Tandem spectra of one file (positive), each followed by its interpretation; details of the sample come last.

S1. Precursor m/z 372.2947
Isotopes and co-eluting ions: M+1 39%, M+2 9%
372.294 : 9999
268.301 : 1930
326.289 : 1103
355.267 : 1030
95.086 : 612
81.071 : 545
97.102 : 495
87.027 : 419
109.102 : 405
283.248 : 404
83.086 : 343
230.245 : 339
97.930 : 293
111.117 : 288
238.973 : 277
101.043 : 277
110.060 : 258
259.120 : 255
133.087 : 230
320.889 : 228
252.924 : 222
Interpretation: Likely formula C21H41NO2S ([M+H]+, ion C21H42NO2S+). (p = 0.93). RT = 5.2 min CE 25.
Structure candidates for C21H41NO2S [M+H]+, most likely first: 0.22 CCCCCCCCCCCCCCCCCC1NC(C(=O)O)CS1 (in silico) | 0.78 something else
Assigned peaks: 81.071 C6H9+ | 83.086 C6H11+ | 87.027 C4H7S+ | 95.086 C7H11+ | 97.102 C7H13+ | 101.043 C5H9S+ | 109.102 C8H13+ | 111.117 C8H15+ | 268.301 C18H38N+ | 283.248 C18H35S+ (loss of C3H7NO2) | 372.294 C21H42NO2S+ (precursor)

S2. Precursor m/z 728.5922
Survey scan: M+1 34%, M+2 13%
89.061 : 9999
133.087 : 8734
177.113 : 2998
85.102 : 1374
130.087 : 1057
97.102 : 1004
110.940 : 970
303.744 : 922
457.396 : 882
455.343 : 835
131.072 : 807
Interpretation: Likely formula C38H78O11 ([M+NH4]+, ion C38H82NO11+). Likely class: Organooxygen compounds. (p = 0.94). RT = 5.7 min CE 25.
Structure candidates for C38H78O11 [M+NH4]+, most likely first: 0.52 CCCCCCCCCCCCCCCCCCOCCOCCOCCOCCOCCOCCOCCOCCOCCOCCO | 0.48 something else
Assigned peaks: 85.102 C6H13+ | 97.102 C7H13+ | 131.072 C6H11O3+

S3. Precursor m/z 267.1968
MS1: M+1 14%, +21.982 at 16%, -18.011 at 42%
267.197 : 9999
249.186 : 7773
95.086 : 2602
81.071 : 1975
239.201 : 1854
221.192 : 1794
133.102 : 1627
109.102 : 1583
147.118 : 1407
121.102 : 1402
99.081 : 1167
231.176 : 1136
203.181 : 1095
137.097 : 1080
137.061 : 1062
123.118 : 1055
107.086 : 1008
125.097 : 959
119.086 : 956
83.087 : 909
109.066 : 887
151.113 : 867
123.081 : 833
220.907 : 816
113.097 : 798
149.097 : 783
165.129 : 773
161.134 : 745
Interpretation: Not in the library, but it fragments like FA 18:2;O offset by -30.0470 = -C2H6. Formula C16H26O3, [M+H]+. The scaffold is a hypothesis. RT = 5.9 min CE 25.
Assigned peaks: 81.071 C6H9+ | 83.087 C6H11+ | 95.086 C7H11+ | 99.081 C6H11O+ | 107.086 C8H11+ | 109.066 C7H9O+ | 109.102 C8H13+ | 119.086 C9H11+ | 121.102 C9H13+ | 123.081 C8H11O+ | 123.118 C9H15+ | 133.102 C10H13+ | 137.097 C9H13O+ | 147.118 C11H15+ | 149.097 C10H13O+ | 151.113 C10H15O+ | 161.134 C12H17+ | 165.129 C11H17O+ | 203.181 C15H23+ (loss of CH2O2 + H2O) | 221.192 C15H25O+ (loss of CH2O2) | 231.176 C16H23O+ (loss of 2 H2O) | 249.186 C16H25O2+ (loss of H2O) | 267.197 C16H27O3+ (precursor)

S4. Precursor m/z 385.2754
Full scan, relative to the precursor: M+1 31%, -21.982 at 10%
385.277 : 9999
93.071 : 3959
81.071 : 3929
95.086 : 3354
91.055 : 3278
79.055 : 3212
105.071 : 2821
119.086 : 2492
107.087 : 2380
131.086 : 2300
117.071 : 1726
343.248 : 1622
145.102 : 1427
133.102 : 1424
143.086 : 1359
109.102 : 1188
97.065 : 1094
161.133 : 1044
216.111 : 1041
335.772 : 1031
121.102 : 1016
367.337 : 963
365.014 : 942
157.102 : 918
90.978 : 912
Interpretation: The ion is C25H37O3+. (p = 1.00). RT = 5.9 min CE 25.
Assigned peaks: 79.055 C6H7+ | 81.071 C6H9+ | 91.055 C7H7+ | 93.071 C7H9+ | 95.086 C7H11+ | 97.065 C6H9O+ | 105.071 C8H9+ | 107.087 C8H11+ | 109.102 C8H13+ | 117.071 C9H9+ | 119.086 C9H11+ | 121.102 C9H13+ | 131.086 C10H11+ | 133.102 C10H13+ | 143.086 C11H11+ | 145.102 C11H13+ | 157.102 C12H13+ | 385.277 C25H37O3+ (precursor)

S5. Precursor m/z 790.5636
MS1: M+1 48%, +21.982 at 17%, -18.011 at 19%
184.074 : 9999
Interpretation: Likely formula C42H80NO10P ([M+H]+, ion C42H81NO10P+). (p = 0.93). RT = 6.0 min CE 25.
Assigned peaks: 184.074 C5H15NO4P+

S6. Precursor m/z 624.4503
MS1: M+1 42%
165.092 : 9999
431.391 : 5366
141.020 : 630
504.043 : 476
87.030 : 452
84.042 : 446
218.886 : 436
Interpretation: Likely formula C35H58O8 ([M+NH4]+, ion C35H62NO8+). Likely class: Prenol lipids. (p = 0.99). RT = 6.1 min CE 25.
Structure candidates for C35H58O8 [M+NH4]+, most likely first: 0.21 Cc1c(C)c2c(c(C)c1OC1OC(C(=O)O)C(O)C(O)C1O)CCC(C)(CCCC(C)CCCC(C)CCCC(C)C)O2 (in silico) | 0.79 something else
Assigned peaks: 141.020 C6H5O4+ | 165.092 C10H13O2+ | 431.391 C29H51O2+

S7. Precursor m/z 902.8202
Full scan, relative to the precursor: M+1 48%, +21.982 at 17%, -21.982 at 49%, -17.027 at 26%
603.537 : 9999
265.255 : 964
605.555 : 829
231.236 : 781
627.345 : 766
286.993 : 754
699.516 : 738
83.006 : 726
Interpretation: [M+NH4]+ of TG 54:3, C57H104O6 (rule-based lipid annotation). RT = 7.0 min CE 25.
Assigned peaks: 265.255 C18H33O+ | 605.555 C39H73O4+

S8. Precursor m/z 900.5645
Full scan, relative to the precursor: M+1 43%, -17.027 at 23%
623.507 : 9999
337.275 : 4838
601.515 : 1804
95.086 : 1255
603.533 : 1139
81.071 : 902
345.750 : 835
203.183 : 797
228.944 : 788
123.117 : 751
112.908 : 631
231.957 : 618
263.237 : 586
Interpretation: [M+NH4]+ of PI 38:6, C47H79O13P (rule-based lipid annotation). Only the total of carbons and double bonds is known. RT = 7.1 min CE 25.
Assigned peaks: 81.071 C6H9+ | 95.086 C7H11+ | 123.117 C9H15+

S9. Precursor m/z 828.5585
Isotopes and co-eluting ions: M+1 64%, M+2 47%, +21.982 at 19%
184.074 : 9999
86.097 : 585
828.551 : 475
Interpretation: [M+H]+ of PC 40:9, C48H78NO8P (rule-based lipid annotation). RT = 7.2 min CE 25.
Assigned peaks: 86.097 C5H12N+ | 184.074 C5H15NO4P+

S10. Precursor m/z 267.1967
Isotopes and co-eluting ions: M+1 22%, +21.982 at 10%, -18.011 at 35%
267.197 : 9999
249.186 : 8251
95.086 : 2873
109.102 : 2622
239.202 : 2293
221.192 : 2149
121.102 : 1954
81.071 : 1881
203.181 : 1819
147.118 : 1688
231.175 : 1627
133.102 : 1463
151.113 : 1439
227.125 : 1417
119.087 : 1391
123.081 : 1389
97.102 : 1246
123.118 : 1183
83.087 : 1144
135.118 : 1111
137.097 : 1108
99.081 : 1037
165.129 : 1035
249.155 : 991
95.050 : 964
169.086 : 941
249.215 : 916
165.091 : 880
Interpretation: The ion is C16H27O3+. (p = 1.00). RT = 7.2 min CE 25.
Assigned peaks: 81.071 C6H9+ | 83.087 C6H11+ | 95.050 C6H7O+ | 95.086 C7H11+ | 97.102 C7H13+ | 99.081 C6H11O+ | 109.102 C8H13+ | 119.087 C9H11+ | 121.102 C9H13+ | 123.081 C8H11O+ | 123.118 C9H15+ | 133.102 C10H13+ | 135.118 C10H15+ | 137.097 C9H13O+ | 147.118 C11H15+ | 151.113 C10H15O+ | 165.129 C11H17O+ | 169.086 C9H13O3+ (loss of C7H14) | 203.181 C15H23+ (loss of CH2O2 + H2O) | 221.192 C15H25O+ (loss of CH2O2) | 239.202 C15H27O2+ (loss of CO) | 249.186 C16H25O2+ (loss of H2O) | 267.197 C16H27O3+ (precursor)

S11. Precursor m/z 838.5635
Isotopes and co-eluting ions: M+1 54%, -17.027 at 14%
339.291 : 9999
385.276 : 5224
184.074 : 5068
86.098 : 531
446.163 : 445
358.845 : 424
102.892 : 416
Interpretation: Likely formula C46H80NO10P ([M+H]+, ion C46H81NO10P+). (p = 0.97). RT = 7.2 min CE 25.
Assigned peaks: 86.098 C5H12N+ | 184.074 C5H15NO4P+ | 339.291 C21H39O3+

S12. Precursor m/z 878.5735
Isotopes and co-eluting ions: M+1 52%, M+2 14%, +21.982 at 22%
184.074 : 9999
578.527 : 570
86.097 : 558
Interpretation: Fragments are those of a phosphatidylcholine. Mass fits PC 44:12, C52H80NO8P, as [M+H]+. RT = 7.3 min CE 25.
Assigned peaks: 86.097 C5H12N+ | 184.074 C5H15NO4P+

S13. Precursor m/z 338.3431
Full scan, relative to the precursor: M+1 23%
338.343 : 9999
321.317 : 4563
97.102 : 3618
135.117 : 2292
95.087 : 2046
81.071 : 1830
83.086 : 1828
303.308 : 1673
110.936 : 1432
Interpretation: The ion is C22H44NO+. (p = 1.00). RT = 7.4 min CE 25.
Assigned peaks: 81.071 C6H9+ | 83.086 C6H11+ | 95.087 C7H11+ | 97.102 C7H13+ | 135.117 C10H15+ | 303.308 C22H39+ (loss of H2O + NH3) | 321.317 C22H41O+ (loss of NH3) | 338.343 C22H44NO+ (precursor)

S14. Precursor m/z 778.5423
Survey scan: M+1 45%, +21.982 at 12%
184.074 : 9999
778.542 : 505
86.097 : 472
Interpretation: Likely formula C44H76NO8P ([M+H]+, ion C44H77NO8P+). (p = 0.97). RT = 7.5 min CE 25.
Assigned peaks: 86.097 C5H12N+ | 184.074 C5H15NO4P+ | 778.542 C44H77NO8P+ (precursor)

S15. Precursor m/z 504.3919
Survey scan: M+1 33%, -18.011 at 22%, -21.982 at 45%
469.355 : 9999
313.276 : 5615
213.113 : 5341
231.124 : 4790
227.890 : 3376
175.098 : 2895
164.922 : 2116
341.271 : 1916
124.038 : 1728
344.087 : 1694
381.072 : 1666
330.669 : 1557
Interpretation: Likely formula C27H50O7 ([M+NH4]+, ion C27H54NO7+). (p = 0.95). RT = 7.5 min CE 25.
Assigned peaks: 175.098 C8H15O4+ | 231.124 C11H19O5+ | 313.276 C19H37O3+ | 341.271 C20H37O4+ | 469.355 C27H49O6+ (loss of H2O + NH3)

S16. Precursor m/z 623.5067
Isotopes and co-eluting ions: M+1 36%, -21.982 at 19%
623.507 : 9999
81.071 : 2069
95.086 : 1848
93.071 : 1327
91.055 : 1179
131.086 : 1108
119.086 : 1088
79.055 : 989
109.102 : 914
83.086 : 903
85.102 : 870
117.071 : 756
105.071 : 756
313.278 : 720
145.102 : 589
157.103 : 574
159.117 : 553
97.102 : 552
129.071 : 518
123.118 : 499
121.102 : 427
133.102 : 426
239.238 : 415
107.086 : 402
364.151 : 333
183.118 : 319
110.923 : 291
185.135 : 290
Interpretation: Likely formula C41H68O5 ([M+H-H2O]+, ion C41H67O4+). (p = 0.91). RT = 7.6 min CE 25.
Assigned peaks: 79.055 C6H7+ | 81.071 C6H9+ | 83.086 C6H11+ | 85.102 C6H13+ | 91.055 C7H7+ | 93.071 C7H9+ | 95.086 C7H11+ | 97.102 C7H13+ | 105.071 C8H9+ | 107.086 C8H11+ | 109.102 C8H13+ | 117.071 C9H9+ | 119.086 C9H11+ | 121.102 C9H13+ | 123.118 C9H15+ | 129.071 C10H9+ | 131.086 C10H11+ | 133.102 C10H13+ | 145.102 C11H13+ | 157.103 C12H13+ | 159.117 C12H15+ | 183.118 C14H15+ | 239.238 C16H31O+ | 623.507 C41H67O4+ (precursor)

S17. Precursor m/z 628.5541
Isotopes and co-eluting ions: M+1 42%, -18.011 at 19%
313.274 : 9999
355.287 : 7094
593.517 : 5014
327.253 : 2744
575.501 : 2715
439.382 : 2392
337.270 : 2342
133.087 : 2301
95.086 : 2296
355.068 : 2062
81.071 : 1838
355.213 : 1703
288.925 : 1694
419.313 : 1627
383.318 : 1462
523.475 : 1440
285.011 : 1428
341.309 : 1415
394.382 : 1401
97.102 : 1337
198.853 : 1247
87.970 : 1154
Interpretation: triacylglycerol; TG 34:0; C37H70O6; [M+NH4]+. RT = 7.6 min CE 25.
Assigned peaks: 81.071 C6H9+ | 95.086 C7H11+ | 97.102 C7H13+ | 341.309 C21H41O3+ | 355.287 C21H39O4+ | 383.318 C23H43O4+ | 439.382 C27H51O4+ | 523.475 C33H63O4+

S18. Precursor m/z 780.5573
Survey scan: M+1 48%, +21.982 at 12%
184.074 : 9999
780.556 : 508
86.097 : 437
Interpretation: Likely formula C44H78NO8P ([M+H]+, ion C44H79NO8P+). Likely class: Glycerophospholipids. (p = 1.00). RT = 7.6 min CE 25.
Assigned peaks: 86.097 C5H12N+ | 184.074 C5H15NO4P+ | 780.556 C44H79NO8P+ (precursor)

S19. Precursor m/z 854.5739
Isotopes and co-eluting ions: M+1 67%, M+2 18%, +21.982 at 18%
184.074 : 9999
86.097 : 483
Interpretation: Lipid: PC 42:10 (C50H80NO8P, [M+H]+). RT = 7.6 min CE 25.
Assigned peaks: 86.097 C5H12N+ | 184.074 C5H15NO4P+

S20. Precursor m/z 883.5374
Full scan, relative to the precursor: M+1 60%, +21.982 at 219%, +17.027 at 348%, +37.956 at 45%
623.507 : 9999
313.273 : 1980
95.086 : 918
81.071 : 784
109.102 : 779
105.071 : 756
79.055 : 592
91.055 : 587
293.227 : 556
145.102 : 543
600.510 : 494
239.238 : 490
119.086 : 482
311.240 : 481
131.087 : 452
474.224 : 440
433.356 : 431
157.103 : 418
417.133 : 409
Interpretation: [M+H]+ of PI 38:6, C47H79O13P. (p = 0.95). RT = 7.6 min CE 25.
Assigned peaks: 79.055 C6H7+ | 81.071 C6H9+ | 91.055 C7H7+ | 95.086 C7H11+ | 105.071 C8H9+ | 109.102 C8H13+ | 119.086 C9H11+ | 131.087 C10H11+ | 145.102 C11H13+ | 157.103 C12H13+ | 239.238 C16H31O+ | 293.227 C15H34O3P+ | 311.240 C22H31O+ | 417.133 C18H26O9P+ | 433.356 C24H49O6+

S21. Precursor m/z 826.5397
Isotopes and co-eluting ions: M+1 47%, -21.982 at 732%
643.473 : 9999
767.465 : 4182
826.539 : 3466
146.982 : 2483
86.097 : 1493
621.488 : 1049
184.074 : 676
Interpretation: Likely formula C46H78NO8P ([M+Na]+, ion C46H78NNaO8P+). (p = 0.96). RT = 7.6 min CE 25.
Assigned peaks: 86.097 C5H12N+ | 146.982 C2H5NaO4P+ | 826.539 C46H78NNaO8P+ (precursor)

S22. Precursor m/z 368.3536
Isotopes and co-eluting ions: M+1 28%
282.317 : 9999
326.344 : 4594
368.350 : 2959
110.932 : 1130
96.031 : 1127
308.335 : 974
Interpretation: The ion is C23H46NO2+. (p = 0.98). RT = 7.7 min CE 25.
Assigned peaks: 282.317 C19H40N+ (loss of C4H6O2) | 326.344 C21H44NO+ (loss of C2H2O)

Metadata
Organism: Mus musculus
Mass spectrometer: Thermo Q Exactive Plus Orbitrap
Run details: genotype: wild type; method: positive mode, reversed phase C18; treatment: normal diet; material: liver; time: 16 weeks; chromatography: Reversed phase; ACQUITY UPLC CSH C18 (100 x 2.1mm,1.7um)
Study: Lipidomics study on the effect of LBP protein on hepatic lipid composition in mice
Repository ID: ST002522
